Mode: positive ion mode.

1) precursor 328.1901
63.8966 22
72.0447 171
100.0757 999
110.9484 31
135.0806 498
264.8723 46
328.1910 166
Composition C20H26NO3+; not identified further. (p = 0.99). Eluted at 6.0 min.
Peaks:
- 328.1910 C20H26NO3+ (precursor)
- 135.0806 C9H11O+ (C11H15NO2 lost)
- 100.0757 C5H10NO+
- 72.0447 C3H6NO+

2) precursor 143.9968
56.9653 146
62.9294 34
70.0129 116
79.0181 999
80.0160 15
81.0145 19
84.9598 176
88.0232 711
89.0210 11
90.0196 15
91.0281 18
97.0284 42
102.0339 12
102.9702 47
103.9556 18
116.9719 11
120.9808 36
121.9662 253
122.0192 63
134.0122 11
Unassigned. Eluted at 5.9 min.

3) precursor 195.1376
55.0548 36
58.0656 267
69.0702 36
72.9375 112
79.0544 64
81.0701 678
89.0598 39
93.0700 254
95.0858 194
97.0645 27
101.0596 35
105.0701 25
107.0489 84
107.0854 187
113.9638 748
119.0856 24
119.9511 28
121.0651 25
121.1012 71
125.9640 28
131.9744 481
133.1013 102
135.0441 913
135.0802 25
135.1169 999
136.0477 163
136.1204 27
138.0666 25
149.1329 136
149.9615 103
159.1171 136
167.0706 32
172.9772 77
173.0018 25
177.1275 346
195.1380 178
C12H19O2+; most likely C12H18O2 as [M+H]+. No structure assigned. Class: Lactones. (p = 0.94). Eluted at 5.7 min.
Peaks:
- 195.1380 C12H19O2+ (precursor)
- 177.1275 C12H17O+ (H2O lost)
- 159.1171 C12H15+ (2 H2O lost)
- 149.1329 C11H17+ (CH2O2 lost)
- 135.1169 C10H15+ (C2H4O2 lost)
- 133.1013 C10H13+ (C2H6O2 lost)
- 121.1012 C9H13+ (C3H6O2 lost)
- 107.0854 C8H11+ (C4H8O2 lost)
- 107.0489 C7H7O+ (C5H12O lost)
- 95.0858 C7H11+ (C5H8O2 lost)
- 93.0700 C7H9+ (C5H10O2 lost)
- 81.0701 C6H9+ (C6H10O2 lost)
- 79.0544 C6H7+ (C6H12O2 lost)

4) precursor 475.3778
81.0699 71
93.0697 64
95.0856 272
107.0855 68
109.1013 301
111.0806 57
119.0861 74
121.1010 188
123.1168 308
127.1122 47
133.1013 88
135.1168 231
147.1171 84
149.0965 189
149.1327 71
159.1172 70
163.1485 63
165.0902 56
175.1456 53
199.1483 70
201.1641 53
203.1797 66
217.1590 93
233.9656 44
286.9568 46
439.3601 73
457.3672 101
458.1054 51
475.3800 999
C30H51O4+; most likely C30H50O4 as [M+H]+. No structure assigned. (p = 0.75). Eluted at 5.9 min.
Peaks:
- 475.3800 C30H51O4+ (precursor)
- 457.3672 C30H49O3+ (H2O lost)
- 217.1590 C15H21O+
- 203.1797 C15H23+
- 201.1641 C15H21+
- 199.1483 C15H19+
- 165.0902 C10H13O2+
- 163.1485 C12H19+
- 159.1172 C12H15+
- 149.1327 C11H17+
- 149.0965 C10H13O+
- 147.1171 C11H15+
- 135.1168 C10H15+
- 133.1013 C10H13+
- 127.1122 C8H15O+
- 123.1168 C9H15+
- 121.1010 C9H13+
- 119.0861 C9H11+
- 111.0806 C7H11O+
- 109.1013 C8H13+
- 107.0855 C8H11+
- 95.0856 C7H11+
- 93.0697 C7H9+
- 81.0699 C6H9+

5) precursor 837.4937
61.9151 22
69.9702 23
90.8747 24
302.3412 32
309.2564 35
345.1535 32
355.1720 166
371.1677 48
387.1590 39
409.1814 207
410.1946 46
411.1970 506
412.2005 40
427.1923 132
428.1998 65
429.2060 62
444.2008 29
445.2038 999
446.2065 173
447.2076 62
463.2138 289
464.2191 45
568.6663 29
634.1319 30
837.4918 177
No confident match or formula. Eluted at 5.4 min.

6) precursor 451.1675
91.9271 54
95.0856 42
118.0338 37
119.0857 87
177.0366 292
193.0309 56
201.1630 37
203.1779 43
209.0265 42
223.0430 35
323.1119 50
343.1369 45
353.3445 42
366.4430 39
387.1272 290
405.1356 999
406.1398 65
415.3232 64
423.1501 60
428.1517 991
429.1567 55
Unknown. Eluted at 6.0 min.

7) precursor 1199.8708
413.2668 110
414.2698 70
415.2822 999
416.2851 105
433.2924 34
Not annotated. Eluted at 5.7 min.

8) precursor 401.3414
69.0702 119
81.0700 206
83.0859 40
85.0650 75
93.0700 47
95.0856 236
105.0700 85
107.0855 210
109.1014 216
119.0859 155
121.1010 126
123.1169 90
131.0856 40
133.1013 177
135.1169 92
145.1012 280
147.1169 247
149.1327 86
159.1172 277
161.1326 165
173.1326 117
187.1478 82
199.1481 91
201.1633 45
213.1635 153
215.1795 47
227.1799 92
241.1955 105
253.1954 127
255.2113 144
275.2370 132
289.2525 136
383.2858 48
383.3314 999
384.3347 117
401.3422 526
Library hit: 5beta-Cholestane-3alpha,7alpha,12alpha,26-tetrol; C27H48O4; [M+H-2H2O]+; CC(CO)CCCC(C)C1CCC2C3C(O)CC4CC(O)CCC4(C)C3CC(O)C12C. Class: Lipids and lipid-like molecules / Steroids and steroid derivatives. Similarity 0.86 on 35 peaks. Eluted at 5.9 min.
Peaks:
- 401.3422 C27H45O2+ (precursor)
- 383.3314 C27H43O+ (H2O lost)
- 289.2525 C20H33O+ (C7H12O lost)
- 275.2370 C19H31O+ (C8H14O lost)
- 255.2113 C19H27+ (C8H18O2 lost)
- 241.1955 C18H25+ (C9H20O2 lost)
- 227.1799 C17H23+ (C10H22O2 lost)
- 215.1795 C16H23+ (C11H22O2 lost)
- 213.1635 C16H21+ (C11H24O2 lost)
- 201.1633 C15H21+
- 199.1481 C15H19+
- 187.1478 C14H19+
- 173.1326 C13H17+
- 161.1326 C12H17+
- 159.1172 C12H15+
- 149.1327 C11H17+
- 147.1169 C11H15+
- 145.1012 C11H13+
- 135.1169 C10H15+
- 133.1013 C10H13+
- 131.0856 C10H11+
- 123.1169 C9H15+
- 121.1010 C9H13+
- 119.0859 C9H11+
- 109.1014 C8H13+
- 107.0855 C8H11+
- 105.0700 C8H9+
- 95.0856 C7H11+

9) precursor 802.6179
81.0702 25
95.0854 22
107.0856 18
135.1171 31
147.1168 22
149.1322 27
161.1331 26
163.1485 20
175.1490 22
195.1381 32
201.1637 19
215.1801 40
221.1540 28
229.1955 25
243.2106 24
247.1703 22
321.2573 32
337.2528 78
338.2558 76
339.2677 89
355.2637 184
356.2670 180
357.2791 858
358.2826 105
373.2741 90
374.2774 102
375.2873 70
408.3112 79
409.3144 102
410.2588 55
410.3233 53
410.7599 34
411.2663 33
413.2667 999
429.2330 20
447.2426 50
Composition C48H84NO8+; not identified further. This ion alone may not settle the call. (p = 0.97). Eluted at 5.7 min.
Peaks:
- 413.2667 C26H37O4+
- 409.3144 C21H45O7+
- 408.3112 C24H42NO4+
- 373.2741 C24H37O3+
- 357.2791 C24H37O2+
- 355.2637 C24H35O2+
- 339.2677 C24H35O+
- 337.2528 C24H33O+

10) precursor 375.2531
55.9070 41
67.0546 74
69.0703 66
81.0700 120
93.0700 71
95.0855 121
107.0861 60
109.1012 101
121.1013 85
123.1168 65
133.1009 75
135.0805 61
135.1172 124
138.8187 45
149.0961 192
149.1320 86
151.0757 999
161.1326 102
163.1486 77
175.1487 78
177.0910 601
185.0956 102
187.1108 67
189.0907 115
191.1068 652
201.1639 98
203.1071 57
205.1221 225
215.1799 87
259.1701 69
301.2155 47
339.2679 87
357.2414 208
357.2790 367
Composition C23H35O4+; not identified further. (p = 1.00). Eluted at 6.0 min.
Peaks:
- 357.2414 C23H33O3+ (H2O lost)
- 301.2155 C20H29O2+ (C3H6O2 lost)
- 259.1701 C17H23O2+ (C6H12O2 lost)
- 215.1799 C16H23+ (C7H12O4 lost)
- 205.1221 C13H17O2+ (C10H18O2 lost)
- 203.1071 C13H15O2+ (C10H20O2 lost)
- 201.1639 C15H21+ (C8H14O4 lost)
- 191.1068 C12H15O2+ (C11H20O2 lost)
- 189.0907 C12H13O2+ (C11H22O2 lost)
- 187.1108 C13H15O+ (C10H20O3 lost)
- 185.0956 C13H13O+ (C10H22O3 lost)
- 177.0910 C11H13O2+ (C12H22O2 lost)
- 175.1487 C13H19+
- 163.1486 C12H19+
- 161.1326 C12H17+
- 151.0757 C9H11O2+
- 149.1320 C11H17+
- 149.0961 C10H13O+
- 135.1172 C10H15+
- 135.0805 C9H11O+
- 133.1009 C10H13+
- 123.1168 C9H15+
- 121.1013 C9H13+
- 109.1012 C8H13+
- 107.0861 C8H11+
- 95.0855 C7H11+
- 93.0700 C7H9+
- 81.0700 C6H9+
- 69.0703 C5H9+
- 67.0546 C5H7+

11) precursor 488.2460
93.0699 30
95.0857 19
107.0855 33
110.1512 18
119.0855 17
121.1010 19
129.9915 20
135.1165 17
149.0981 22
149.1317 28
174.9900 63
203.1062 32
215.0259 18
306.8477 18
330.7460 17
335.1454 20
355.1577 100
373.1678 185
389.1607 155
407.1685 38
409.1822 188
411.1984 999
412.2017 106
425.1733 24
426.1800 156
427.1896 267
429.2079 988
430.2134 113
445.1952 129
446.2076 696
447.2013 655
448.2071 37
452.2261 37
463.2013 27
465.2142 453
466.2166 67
No confident match or formula. Eluted at 5.7 min.

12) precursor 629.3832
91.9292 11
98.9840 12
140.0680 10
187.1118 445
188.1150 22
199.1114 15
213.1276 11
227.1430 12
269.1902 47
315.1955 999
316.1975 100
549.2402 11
Composition C40H53O6+; not identified further. Class: Prenol lipids. (p = 0.96). Eluted at 6.0 min.
Peaks:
- 315.1955 C20H27O3+
- 269.1902 C19H25O+
- 187.1118 C13H15O+

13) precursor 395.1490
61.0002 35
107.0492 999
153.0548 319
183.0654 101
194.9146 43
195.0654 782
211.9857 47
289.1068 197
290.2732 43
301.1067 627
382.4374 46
Composition C23H23O6+; not identified further. Class: Diarylheptanoids. (p = 1.00). Eluted at 5.6 min.
Peaks:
- 301.1067 C17H17O5+ (C6H6O lost)
- 289.1068 C16H17O5+ (C7H6O lost)
- 195.0654 C10H11O4+
- 183.0654 C9H11O4+
- 153.0548 C8H9O3+
- 107.0492 C7H7O+

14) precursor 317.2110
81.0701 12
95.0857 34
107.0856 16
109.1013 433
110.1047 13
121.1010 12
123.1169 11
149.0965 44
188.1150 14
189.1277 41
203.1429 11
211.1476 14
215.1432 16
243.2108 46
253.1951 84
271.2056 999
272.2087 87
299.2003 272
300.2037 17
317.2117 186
Composition C20H29O3+; not identified further. (p = 1.00). Eluted at 6.1 min.
Peaks:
- 317.2117 C20H29O3+ (precursor)
- 299.2003 C20H27O2+ (H2O lost)
- 271.2056 C19H27O+ (CH2O2 lost)
- 253.1951 C19H25+ (CH2O2 + H2O lost)
- 243.2108 C18H27+ (C2H2O3 lost)
- 189.1277 C13H17O+ (C7H12O2 lost)
- 149.0965 C10H13O+ (C10H16O2 lost)
- 109.1013 C8H13+

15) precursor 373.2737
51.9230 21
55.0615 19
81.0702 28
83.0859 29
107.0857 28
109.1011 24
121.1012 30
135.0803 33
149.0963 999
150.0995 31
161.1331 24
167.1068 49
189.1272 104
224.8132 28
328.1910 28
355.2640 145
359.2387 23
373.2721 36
Composition C24H37O3+; not identified further. (p = 0.99). Eluted at 6.0 min.
Peaks:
- 373.2721 C24H37O3+ (precursor)
- 355.2640 C24H35O2+ (H2O lost)
- 189.1272 C13H17O+ (C11H20O2 lost)
- 167.1068 C10H15O2+
- 149.0963 C10H13O+

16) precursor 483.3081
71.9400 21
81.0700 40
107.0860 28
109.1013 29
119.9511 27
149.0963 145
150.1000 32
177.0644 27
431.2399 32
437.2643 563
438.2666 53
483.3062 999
Composition C28H44NaO5+; not identified further. This ion alone may not settle the call. (p = 0.91). Eluted at 5.7 min.
Peaks:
- 483.3062 C28H44NaO5+ (precursor)
- 437.2643 C26H38NaO4+ (C2H6O lost)
- 149.0963 C10H13O+
- 109.1013 C8H13+
- 107.0860 C8H11+
- 81.0700 C6H9+

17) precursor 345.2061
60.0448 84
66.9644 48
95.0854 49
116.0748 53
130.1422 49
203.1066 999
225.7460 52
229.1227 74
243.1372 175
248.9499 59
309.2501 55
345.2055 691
Composition C21H29O4+; not identified further. (p = 0.97). Eluted at 5.7 min.
Peaks:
- 345.2055 C21H29O4+ (precursor)
- 243.1372 C16H19O2+ (C5H10O2 lost)
- 229.1227 C15H17O2+ (C6H12O2 lost)
- 203.1066 C13H15O2+ (C8H14O2 lost)
- 95.0854 C7H11+

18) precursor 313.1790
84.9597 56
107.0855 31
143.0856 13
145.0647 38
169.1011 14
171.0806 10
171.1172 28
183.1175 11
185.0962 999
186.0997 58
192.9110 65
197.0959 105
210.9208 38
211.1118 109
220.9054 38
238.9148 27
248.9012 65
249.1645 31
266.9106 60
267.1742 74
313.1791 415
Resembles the [M+H]+ spectrum of 1,4a-dimethyl-9-oxo-7-propan-2-yl-3,4,10,10a-tetrahydro-2H-phenanthrene-1-carboxylic acid (CC(C)c1ccc2c(c1)C(=O)CC1C(C)(C(=O)O)CCCC21C, m/z 315.1955); the precursor differs by -H2. Ion C20H25O3+, neutral C20H24O3. Probably two fewer hydrogens (one more ring or double bond); the site is not known. Treat the relationship as a lead only. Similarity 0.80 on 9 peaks. Eluted at 5.8 min.
Peaks:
- 313.1791 C20H25O3+ (precursor)
- 267.1742 C19H23O+ (CH2O2 lost)
- 249.1645 C19H21+ (CH2O2 + H2O lost)
- 211.1118 C15H15O+ (C5H10O2 lost)
- 197.0959 C14H13O+ (C6H12O2 lost)
- 185.0962 C13H13O+ (C7H12O2 lost)
- 171.1172 C13H15+ (C7H10O3 lost)
- 171.0806 C12H11O+ (C8H14O2 lost)
- 145.0647 C10H9O+ (C10H16O2 lost)
- 107.0855 C8H11+

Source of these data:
Organism: Rattus norvegicus
MS platform: maXis
Preparation in this study: Fecal pellets (50 mg) extracted in 50% MeOH with bead homogenization, lyophilized and resuspended. Kinetex C18 UHPLC with a water/acetonitrile formic acid gradient, positive ESI, data-dependent MS/MS.
Sample: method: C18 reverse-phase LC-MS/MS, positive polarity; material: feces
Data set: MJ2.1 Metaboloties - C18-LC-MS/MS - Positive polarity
